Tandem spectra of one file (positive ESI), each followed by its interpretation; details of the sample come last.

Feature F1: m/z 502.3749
57.0706 <13> [C4H9+]
71.0860 <41> [C5H11+]
85.1015 <24> [C6H13+]
87.0444 <8> [C4H7O2+]
89.0599 <100>
93.0702 <7> [C7H9+]
121.0650 <56> [C8H9O+]
133.0861 <75>
147.0812 <11> [C10H11O+]
165.0911 <35> [C10H13O2+]
177.1125 <11>
209.1176 <13> [C12H17O3+]
247.2063 <23> [C17H27O+]
271.1548 <6> [C14H23O5+]
291.2319 <26>
335.3962 <4>
359.2073 <45> [C18H31O7+]
485.3489 <16> [C27H49O7+ (NH3 lost)]
Which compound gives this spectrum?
The ion is C27H52NO7+. Class: Benzene and substituted derivatives. Confidence 1.00. Retention time: 11.4 min.

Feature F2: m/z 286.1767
70.0655 <14> [C4H8N+]
86.0967 <16> [C5H12N+]
116.0708 <100> [C5H10NO2+]
143.1181 <36> [C7H15N2O+]
171.1131 <5> [C8H15N2O2+]
What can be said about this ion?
C13H24N3O4+; most likely C13H23N3O4 as [M+H]+. No structure assigned. Class: Carboxylic acids and derivatives. Confidence 0.97. Retention time: 1.8 min.
Chance of each structure for C13H23N3O4 [M+H]+: Gly-Leu-Pro, CC(C)CC(NC(=O)CN)C(=O)N1CCCC1C(=O)O, p=0.14; Ala-Val-Pro, CC(N)C(=O)NC(C(=O)N1CCCC1C(=O)O)C(C)C, p=0.09; Gly-Ile-Pro, CCC(C)C(NC(=O)CN)C(=O)N1CCCC1C(=O)O, p=0.06; CC(C)CC(N)C(=O)NCC(=O)N1CCCC1C(=O)O, p=0.06; Val-Ala-Pro, CC(NC(=O)C(N)C(C)C)C(=O)N1CCCC1C(=O)O, p=0.03; other, p=0.62

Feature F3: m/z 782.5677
55.0548 <2>
57.0705 <5> [C4H9+]
67.0549 <2>
69.0703 <4> [C5H9+]
71.0860 <4>
81.0702 <8> [C6H9+]
83.0860 <5> [C6H11+]
85.1014 <2>
86.0966 <44> [C5H12N+]
91.8875 <2>
95.0857 <10> [C7H11+]
97.1015 <4> [C7H13+]
109.1013 <4> [C8H13+]
123.1170 <2>
135.1170 <2>
146.9820 <100> [C2H5NaO4P+]
577.5178 <2>
599.5018 <4> [C37H68NaO4+]
Best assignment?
[M+Na]+ of PC 34:1, C42H82NO8P. Confidence 0.92. Retention time: 12.1 min.

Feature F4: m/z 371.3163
55.0548 <9> [C4H7+]
57.0704 <18> [C4H9+]
61.0135 <1>
71.0859 <23> [C5H11+]
83.0495 <10> [C5H7O+]
91.8892 <3>
101.0599 <58> [C5H9O2+]
111.0443 <82> [C6H7O2+]
129.0548 <100> [C6H9O3+]
147.0654 <77> [C6H11O4+]
150.8489 <2>
152.1564 <2>
Best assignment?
Level 2: Di(2-ethylhexyl) adipate | C22H42O4 | [M+H]+ | CCCCC(CC)COC(=O)CCCCC(=O)OCC(CC)CCCC. Class: Lipids and lipid-like molecules / Fatty Acyls. Retention time: 12.5 min.

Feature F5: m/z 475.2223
56.0502 <4>
70.0656 <69> [C4H8N+]
72.0814 <3>
84.0449 <3>
84.0813 <3>
86.0969 <1>
104.0532 <2>
129.1031 <3>
136.0763 <2>
148.0606 <1>
153.0668 <3>
171.0767 <15> [C7H11N2O3+]
183.1500 <4>
219.0801 <7>
229.1552 <100> [C11H21N2O3+]
229.1788 <2>
247.0750 <2>
300.2989 <1>
Which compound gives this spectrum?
The ion is C20H35N4O7S+. Confidence 1.00. Retention time: 4.2 min.

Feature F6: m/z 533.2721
70.0658 <3>
84.0443 <3>
86.0967 <100> [C5H12N+]
101.0708 <3>
131.1181 <38> [C6H15N2O+]
159.0927 <5> [C10H11N2+]
188.0707 <21> [C11H10NO2+]
198.0885 <4>
205.0975 <14> [C11H13N2O2+]
208.0975 <10> [C11H14NO3+]
225.1235 <23> [C11H17N2O3+]
242.1501 <38> [C11H20N3O3+]
245.0928 <3>
292.1302 <21> [C14H18N3O4+]
294.1458 <4>
302.7467 <3>
329.1815 <6> [C14H25N4O5+]
387.9432 <2>
What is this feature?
C25H37N6O7+; most likely C25H36N6O7 as [M+H]+. No structure assigned. Class: Polypeptides. Confidence 0.99. Retention time: 4.1 min.
Chance of each structure for C25H36N6O7 [M+H]+: CC(C)CC(N)C(=O)NC(CCC(N)=O)C(=O)NC(CO)C(=O)NC(Cc1c[nH]c2ccccc12)C(=O)O (in silico), p=0.13; other, p=0.87

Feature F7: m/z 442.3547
57.0705 <9> [C4H9+]
68.0243 <4>
71.0859 <20> [C5H11+]
85.1015 <15> [C6H13+]
89.0598 <38>
91.8893 <6>
121.0650 <42> [C8H9O+]
133.0860 <21>
165.0910 <28> [C10H13O2+]
177.1128 <5>
209.1183 <12> [C12H17O3+]
248.2070 <5>
271.1541 <100> [C14H23O5+]
341.1976 <5>
397.2953 <17> [C23H41O5+ (C2H7N lost)]
442.3557 <35> [C25H48NO5+ precursor]
Identity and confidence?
The ion is C25H48NO5+. Confidence 0.96. Retention time: 11.4 min.

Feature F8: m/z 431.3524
57.0705 <19> [C4H9+]
71.0859 <15> [C5H11+]
83.0859 <6> [C6H11+]
85.1014 <9> [C6H13+]
90.9768 <15>
151.0756 <22> [C9H11O2+]
158.9644 <9>
165.0549 <8> [C9H9O3+]
165.0912 <9> [C10H13O2+]
167.0706 <100> [C9H11O3+]
177.0915 <7> [C11H13O2+]
189.0914 <8> [C12H13O2+]
193.0862 <12> [C11H13O3+]
203.1066 <7> [C13H15O2+]
207.1019 <15> [C12H15O3+]
221.1178 <7> [C13H17O3+]
226.9526 <9>
431.3527 <31> [C28H47O3+ precursor]
Annotation?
The ion is C28H47O3+. Class: Prenol lipids. Confidence 0.99. Retention time: 13.9 min.

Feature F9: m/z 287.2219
53.9925 <5>
65.9966 <6>
69.0704 <48> [C5H9+]
78.9174 <7>
83.0858 <9> [C6H11+]
98.8999 <6>
111.1170 <100> [C8H15+]
197.0996 <7>
199.1699 <16> [C12H23O2+ (C4H8O2 lost)]
What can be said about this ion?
[M+H]+ of C16H30O4: 2,2,4-Trimethyl-1,3-pentadienol diisobutyrate, CC(C)C(=O)OCC(C)(C)C(OC(=O)C(C)C)C(C)C. Class: Carboxylic acids and derivatives. Confidence 0.90. Retention time: 11.5 min.
Chance of each structure for C16H30O4 [M+H]+: 2,2,4-Trimethyl-1,3-pentadienol diisobutyrate, CC(C)C(=O)OCC(C)(C)C(OC(=O)C(C)C)C(C)C, p=0.90; other, p=0.10

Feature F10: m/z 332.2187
60.0451 <5> [C2H6NO+]
70.0656 <2>
72.0812 <15> [C4H10N+]
86.0967 <44> [C5H12N+]
87.0554 <9> [C3H7N2O+]
91.8865 <2>
114.0914 <7> [C6H12NO+]
132.1025 <1>
146.1177 <52> [C7H16NO2+]
159.1131 <100> [C7H15N2O2+]
173.1288 <4>
176.7821 <1>
187.1080 <26> [C8H15N2O3+]
201.1241 <3>
219.1347 <5> [C9H19N2O4+]
236.1103 <1>
Best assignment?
C15H30N3O5+; most likely C15H29N3O5 as [M+H]+. No structure assigned. Confidence 1.00. Retention time: 3.9 min.

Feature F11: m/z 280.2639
57.0705 <25> [C4H9+]
67.0547 <49> [C5H7+]
69.0703 <52> [C5H9+]
81.0702 <91> [C6H9+]
83.0858 <54> [C6H11+]
95.0857 <100> [C7H11+]
97.1013 <40> [C7H13+]
107.0857 <25> [C8H11+]
109.1014 <69> [C8H13+]
121.1013 <26> [C9H13+]
123.1171 <39> [C9H15+]
133.1014 <34> [C10H13+]
135.1170 <28> [C10H15+]
147.1168 <24> [C11H15+]
161.1323 <23>
245.2269 <73> [C18H29+ (H2O + NH3 lost)]
263.2376 <85> [C18H31O+ (NH3 lost)]
280.2635 <65> [C18H34NO+ precursor]
What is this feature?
The ion is C18H34NO+. Class: Fatty Acyls. Confidence 1.00. Retention time: 11.6 min.

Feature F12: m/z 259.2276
57.0704 <13> [C4H9+]
69.0703 <50> [C5H9+]
81.0701 <20> [C6H9+]
83.0857 <33> [C6H11+]
93.0702 <18> [C7H9+]
95.0857 <30> [C7H11+]
97.0650 <14> [C6H9O+]
97.1014 <22> [C7H13+]
105.0336 <14>
107.0857 <19> [C8H11+]
109.1015 <33> [C8H13+]
111.1170 <19> [C8H15+]
121.1013 <42> [C9H13+]
135.1171 <51> [C10H15+]
149.1326 <21>
191.1796 <100> [C14H23+ (CH8O3 lost)]
209.1904 <49> [C14H25O+ (CH6O2 lost)]
241.2164 <17>
Best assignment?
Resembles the [M+H]+ spectrum of Methyl 12-hydroxyoctadecanoate (CCCCCCC(O)CCCCCCCCCCC(=O)OC, m/z 315.2894); the precursor differs by -C4H8. 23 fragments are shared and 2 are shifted. Likely C15H30O3, observed as [M+H]+. Suggests C4H8 fewer (shorter chain). The formula is firmer than the structure. Retention time: 11.3 min.

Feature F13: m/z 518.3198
60.0449 <7> [C2H6NO+]
70.0655 <2>
72.0812 <10> [C4H10N+]
86.0967 <100> [C5H12N+]
87.0557 <5> [C3H7N2O+]
114.0917 <3>
132.1022 <11> [C6H14NO2+]
159.1132 <93> [C7H15N2O2+]
173.1288 <23> [C8H17N2O2+]
187.1080 <68> [C8H15N2O3+]
201.1237 <36> [C9H17N2O3+]
219.1344 <33> [C9H19N2O4+]
255.1709 <8> [C13H23N2O3+]
300.1921 <18> [C14H26N3O4+]
314.2079 <6> [C15H28N3O4+]
332.2189 <13> [C15H30N3O5+]
369.2124 <4>
387.2232 <5>
What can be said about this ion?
C23H44N5O8+; most likely C23H43N5O8 as [M+H]+. No structure assigned. Confidence 0.99. Retention time: 5.0 min.

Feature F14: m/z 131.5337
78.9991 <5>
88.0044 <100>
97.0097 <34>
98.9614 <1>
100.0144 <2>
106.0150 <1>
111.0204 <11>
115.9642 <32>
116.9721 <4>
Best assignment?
Not annotated. Retention time: 10.8 min.

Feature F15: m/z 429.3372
57.0704 <27> [C4H9+]
69.0703 <100> [C5H9+]
81.0702 <13> [C6H9+]
83.0859 <38> [C6H11+]
93.0699 <9> [C7H9+]
95.0855 <11> [C7H11+]
119.0856 <10> [C9H11+]
125.1326 <22> [C9H17+]
133.1014 <17> [C10H13+]
145.1015 <16> [C11H13+]
147.1172 <16> [C11H15+]
149.1333 <11> [C11H17+]
161.1322 <8> [C12H17+]
173.1319 <8>
199.1484 <12> [C15H19+]
283.2430 <15>
393.3161 <17> [C28H41O+ (2 H2O lost)]
411.3269 <17> [C28H43O2+ (H2O lost)]
Which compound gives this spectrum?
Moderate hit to Ergosterol peroxide, CC(C)C(C)C=CC(C)C1CCC2C1(C)CCC1C23C=CC2(CC(O)CCC12C)OO3; C28H44O3 as [M+H]+. The formula is firmer than the structure. (Lipids and lipid-like molecules > Steroids and steroid derivatives). Retention time: 12.0 min.

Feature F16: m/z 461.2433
56.0501 <2>
70.0655 <68> [C4H8N+]
74.0604 <2>
86.0964 <2>
101.0711 <2>
104.0529 <1>
113.0711 <2>
116.0712 <1>
129.1024 <1>
157.0975 <23> [C7H13N2O2+]
183.1496 <2>
205.1007 <10>
229.1551 <100> [C11H21N2O3+]
229.1783 <3>
231.9234 <1>
233.0958 <4>
401.9623 <1>
Annotation?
The ion is C20H37N4O6S+. Class: Carboxylic acids and derivatives. Confidence 1.00. Retention time: 3.9 min.

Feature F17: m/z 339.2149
57.0705 <9> [C4H9+]
69.0705 <17> [C5H9+]
71.0859 <9> [C5H11+]
81.0702 <20> [C6H9+]
82.0734 <8>
83.0860 <14> [C6H11+]
91.8877 <7>
95.0857 <14> [C7H11+]
97.1015 <14> [C7H13+]
100.0758 <6>
107.0861 <8> [C8H11+]
109.1013 <7> [C8H13+]
110.1048 <6>
121.1015 <7> [C9H13+]
138.1371 <6>
229.1808 <6> [C13H25O3+]
297.2627 <8>
339.2151 <100> [C17H32NaO5+ precursor]
What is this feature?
The ion is C17H32NaO5+. This ion alone may not settle the call. Confidence 0.92. Retention time: 11.4 min.

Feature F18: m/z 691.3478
56.0500 <3>
70.0656 <33> [C4H8N+]
72.0812 <2>
86.0966 <3>
104.0529 <7> [C4H10NS+]
116.0709 <12> [C5H10NO2+]
173.1293 <17> [C8H17N2O2+]
201.1236 <21> [C9H17N2O3+]
213.1026 <2>
213.1237 <100> [C10H17N2O3+]
213.1449 <2>
217.1352 <3>
251.1221 <3>
331.8088 <2>
332.1651 <4>
360.1968 <3>
483.9846 <2>
591.7518 <2>
What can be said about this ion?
The ion is C33H51N6O8S+. Class: Polypeptides. Confidence 0.98. Retention time: 5.6 min.

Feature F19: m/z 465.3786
50.9268 <2>
71.0860 <4> [C5H11+]
89.0599 <100>
91.8881 <3>
112.8455 <2>
133.0862 <57>
177.1118 <14>
195.1226 <3>
239.1493 <3>
241.2035 <2>
283.1753 <25> [C12H27O7+]
368.7631 <2>
403.1135 <2>
Best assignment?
C25H53O7+; most likely C25H52O7 as [M+H]+. No structure assigned. Class: Organooxygen compounds. Confidence 0.99. Retention time: 11.6 min.
Chance of each structure for C25H52O7 [M+H]+: CCCCCCCCCCCCCOCCOCCOCCOCCOCCOCCO, p=0.18; CCCCCCCCCCCC(C)OCCOCCOCCOCCOCCOCCO (in silico), p=0.09; other, p=0.73

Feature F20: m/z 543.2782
70.0656 <100> [C4H8N+]
84.0446 <4> [C4H6NO+]
86.0966 <10> [C5H12N+]
101.0710 <4> [C4H9N2O+]
115.0869 <26> [C5H11N2O+]
143.1187 <16> [C7H15N2O+]
143.1278 <3>
198.1245 <14> [C9H16N3O2+]
226.0989 <5>
226.1192 <66> [C10H16N3O3+]
241.0822 <6> [C10H13N2O5+]
258.1085 <17> [C10H16N3O5+]
259.0922 <12> [C10H15N2O6+]
276.1196 <9> [C10H18N3O6+]
356.1462 <10> [C15H22N3O7+]
373.1727 <93> [C15H25N4O7+]
398.1154 <4>
525.3378 <3>
What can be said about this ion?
C23H39N6O9+; most likely C23H38N6O9 as [M+H]+. No structure assigned. Confidence 0.99. Retention time: 1.9 min.
Chance of each structure for C23H38N6O9 [M+H]+: CCC(C)C(NC(=O)CN)C(=O)N1CCCC1C(=O)NC(CCC(N)=O)C(=O)NC(CCC(=O)O)C(=O)O (in silico), p=0.10; CC(C)CC(NC(=O)CN)C(=O)N1CCCC1C(=O)NC(CCC(N)=O)C(=O)NC(CCC(=O)O)C(=O)O (in silico), p=0.07; other, p=0.83

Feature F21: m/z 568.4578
62.0603 <5> [C2H8NO+]
63.9376 <4>
70.9172 <5>
81.0703 <12> [C6H9+]
84.0813 <7> [C5H10N+]
102.0916 <33> [C5H12NO+]
123.1170 <42> [C9H15+]
311.2942 <48> [C20H39O2+]
368.3527 <100> [C23H46NO2+]
421.4178 <5>
523.4578 <5>
568.4600 <23> [C33H62NO6+ precursor]
What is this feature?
The ion is C33H62NO6+. Class: Fatty Acyls. Confidence 0.99. Retention time: 11.0 min.

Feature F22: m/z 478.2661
70.0656 <4> [C4H8N+]
83.0605 <8> [C4H7N2+]
84.0447 <6> [C4H6NO+]
86.0967 <18> [C5H12N+]
101.0712 <4> [C4H9N2O+]
120.0810 <100> [C8H10N+]
132.1020 <9> [C6H14NO2+]
154.0977 <26> [C7H12N3O+]
155.0817 <19> [C7H11N2O2+]
172.1083 <13> [C7H14N3O2+]
182.0926 <24> [C8H12N3O2+]
183.0767 <5> [C8H11N2O3+]
200.1033 <16> [C8H14N3O3+]
279.1704 <15> [C15H23N2O3+]
329.1612 <3>
330.1459 <7> [C17H20N3O4+]
347.1720 <11> [C17H23N4O4+]
460.2552 <4> [C23H34N5O5+ (H2O lost)]
Annotation?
C23H36N5O6+; most likely C23H35N5O6 as [M+H]+. No structure assigned. Class: Polypeptides. Confidence 1.00. Retention time: 4.5 min.

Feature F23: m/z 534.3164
70.0655 <13> [C4H8N+]
74.0604 <16> [C3H8NO+]
86.0967 <60> [C5H12N+]
101.0712 <8> [C4H9N2O+]
173.1288 <100> [C8H17N2O2+]
187.1442 <51> [C9H19N2O2+]
191.1472 <6>
201.1238 <44> [C9H17N2O3+]
215.1396 <42> [C10H19N2O3+]
233.1496 <10> [C10H21N2O4+]
273.1433 <6>
284.1606 <54> [C13H22N3O4+]
302.1705 <35>
316.1870 <18> [C14H26N3O5+]
334.1990 <7>
390.7053 <6>
397.2453 <9> [C19H33N4O5+]
523.1461 <7>
What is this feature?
C23H44N5O9+; most likely C23H43N5O9 as [M+H]+. No structure assigned. Confidence 0.90. Retention time: 3.9 min.

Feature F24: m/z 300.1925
70.0656 <15> [C4H8N+]
86.0967 <28> [C5H12N+]
110.0715 <1>
116.0708 <100> [C5H10NO2+]
136.0620 <2>
157.1339 <37> [C8H17N2O+]
185.1285 <8> [C9H17N2O2+]
What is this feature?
C14H26N3O4+; most likely C14H25N3O4 as [M+H]+. No structure assigned. Class: Carboxylic acids and derivatives. Confidence 1.00. Retention time: 1.6 min.
Chance of each structure for C14H25N3O4 [M+H]+: Ala-Ile-Pro, CCC(C)C(NC(=O)C(C)N)C(=O)N1CCCC1C(=O)O, p=0.11; Ala-Leu-Pro, CC(C)CC(NC(=O)C(C)N)C(=O)N1CCCC1C(=O)O, p=0.09; other, p=0.80

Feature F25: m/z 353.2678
67.0545 <8>
71.0860 <10>
81.0701 <13> [C6H9+]
85.1014 <7>
89.0597 <12>
93.0701 <9> [C7H9+]
95.0856 <14> [C7H11+]
109.1012 <7> [C8H13+]
121.0649 <24> [C8H9O+]
123.1168 <10> [C9H15+]
135.1172 <10> [C10H15+]
149.1324 <6> [C11H17+]
173.1330 <7> [C13H17+]
227.1283 <9> [C12H19O4+]
243.2115 <12> [C18H27+]
261.2214 <31> [C18H29O+ (C3H8O3 lost)]
335.2596 <7> [C21H35O3+ (H2O lost)]
353.2669 <100> [C21H37O4+ precursor]
Annotation?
Tentative: MG 18:3 (C21H36O4, [M+H]+). Belongs to monoacylglycerol. Retention time: 11.4 min.

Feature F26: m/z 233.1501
60.0449 <32> [C2H6NO+]
70.0293 <4> [C3H4NO+]
80.0859 <1>
84.0448 <2>
86.0967 <63> [C5H12N+]
87.0556 <3>
114.0375 <2>
130.0326 <3>
146.1178 <100> [C7H16NO2+ (C3H5NO2 lost)]
169.0616 <2>
173.1288 <44> [C8H17N2O2+ (C2H4O2 lost)]
191.9720 <2>
194.9410 <1>
201.1231 <3>
208.8535 <1>
209.9492 <2>
215.1395 <3>
233.1500 <16> [C10H21N2O4+ precursor]
Annotation?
The ion is C10H21N2O4+. Class: Carboxylic acids and derivatives. Confidence 1.00. Retention time: 1.6 min.

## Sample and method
MS platform: Q Exactive
Study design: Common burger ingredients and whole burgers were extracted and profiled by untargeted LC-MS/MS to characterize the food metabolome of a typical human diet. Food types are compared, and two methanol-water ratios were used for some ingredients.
Material: Burger
Method: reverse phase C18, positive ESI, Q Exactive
Extract: methanol-water 1:1
Study: Burger ingredients common human diet
Tags: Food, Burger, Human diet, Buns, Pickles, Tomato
